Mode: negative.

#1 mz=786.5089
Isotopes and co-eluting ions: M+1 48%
59.0141 = 6 C2H3O2-; 78.9586 = 14 O3P-; 133.1026 = 3; 135.1185 = 4 C10H15-; 140.0121 = 16 C2H7NO4P-; 149.1334 = 2; 189.1650 = 2; 196.0383 = 14 C5H11NO5P-; 227.1810 = 6 C17H23-; 229.1964 = 3; 279.2336 = 52 C18H31O2-; 280.2383 = 4; 281.2521 = 90; 282.2531 = 6; 283.2427 = 13 C21H31-; 300.9673 = 7; 303.2336 = 16 C20H31O2-; 325.2183 = 25 C22H29O2-; 327.2337 = 29 C22H31O2-; 476.2776 = 4 C23H43NO7P-; 478.2934 = 4 C23H45NO7P-; 786.5095 = 100 C45H73NO8P- precursor
Assignment: Level 3: PE 40:8 | C45H74NO8P | [M-H]-. Eluted at 493 s. Energy setting: 28.

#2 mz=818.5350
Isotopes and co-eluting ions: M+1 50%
59.0141 = 7 C2H3O2-; 61.9880 = 5; 78.9587 = 17 O3P-; 152.9960 = 31 C3H6O5P-; 168.0429 = 6 C4H11NO4P-; 255.2333 = 7 C16H31O2-; 257.2279 = 6 C19H29-; 279.2333 = 100 C18H31O2-; 280.2377 = 22; 281.2490 = 21 C18H33O2-; 283.2307 = 5; 283.2648 = 89 C18H35O2-; 284.2684 = 7; 300.9838 = 9; 301.2186 = 32 C20H29O2-; 303.2328 = 7 C20H31O2-; 419.2584 = 19; 758.5308 = 5; 766.5430 = 28; 767.5412 = 6; 768.5435 = 12; 818.5350 = 96 C46H77NO9P- precursor
Assignment: Ion formula C46H77NO9P-; adduct and structure open. Another ion of the same compound would help confirm this. Eluted at 494 s. Energy setting: 28.

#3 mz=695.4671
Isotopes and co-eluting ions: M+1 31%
59.0139 = 2; 78.9587 = 21 O3P-; 96.9697 = 3; 152.9959 = 40 C3H6O5P-; 255.2327 = 9 C16H31O2-; 279.2335 = 100 C18H31O2-; 280.2359 = 7; 300.9810 = 7; 415.2262 = 16 C21H36O6P-; 433.2345 = 5; 695.4666 = 37 C39H68O8P- precursor
Assignment: Fragments are those of a phosphatidic acid. Mass fits PA 18:2_18:2, C39H69O8P, as [M-H]-. Eluted at 494 s. Energy setting: 28.

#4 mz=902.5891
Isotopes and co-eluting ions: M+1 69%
78.9585 = 6 O3P-; 168.0432 = 7 C4H11NO4P-; 217.2686 = 3; 224.0696 = 5 C7H15NO5P-; 255.2331 = 6 C16H31O2-; 279.2332 = 80 C18H31O2-; 280.2360 = 6; 305.2484 = 9 C20H33O2-; 311.2761 = 5 C23H35-; 329.2484 = 6 C22H33O2-; 331.2649 = 2; 355.2654 = 27 C24H35O2-; 356.2701 = 4; 379.2852 = 11 C23H39O4-; 592.8434 = 2; 829.6149 = 2; 842.5749 = 100 C49H81NO8P-; 843.5780 = 15; 902.5894 = 16 C51H85NO10P- precursor
Assignment: Fragments are those of a phosphatidylcholine. Mass fits PC 18:2_24:6, C50H84NO8P, as [M+HCOO]-. Double-bond positions are not determined. Eluted at 494 s. Energy setting: 28.

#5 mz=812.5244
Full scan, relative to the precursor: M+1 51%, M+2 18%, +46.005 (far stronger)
59.0141 = 8 C2H3O2-; 78.9587 = 12 O3P-; 140.0121 = 14 C2H7NO4P-; 168.0431 = 3; 196.0380 = 9 C5H11NO5P-; 224.0683 = 3; 229.1965 = 4 C17H25-; 241.2176 = 32 C15H29O2-; 259.2432 = 5 C19H31-; 279.2331 = 3; 283.2435 = 27 C21H31-; 300.9516 = 3; 303.2337 = 46 C20H31O2-; 304.2364 = 3; 305.2495 = 100 C20H33O2-; 306.2522 = 7; 327.2338 = 65 C22H31O2-; 328.2365 = 5; 502.2974 = 6 C32H40NO4-; 752.5242 = 40; 753.5292 = 6; 812.5266 = 92 C47H75NO8P- precursor
Assignment: Head-group and chain ions give phosphatidylethanolamine: PE 20:3_22:6, C47H76NO8P, [M-H]-. Eluted at 493 s. Energy setting: 28.

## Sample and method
Species: Mus musculus
Instrument: Thermo Q Exactive HF hybrid Orbitrap
Sample: medium: standard chow diet; material: liver
Data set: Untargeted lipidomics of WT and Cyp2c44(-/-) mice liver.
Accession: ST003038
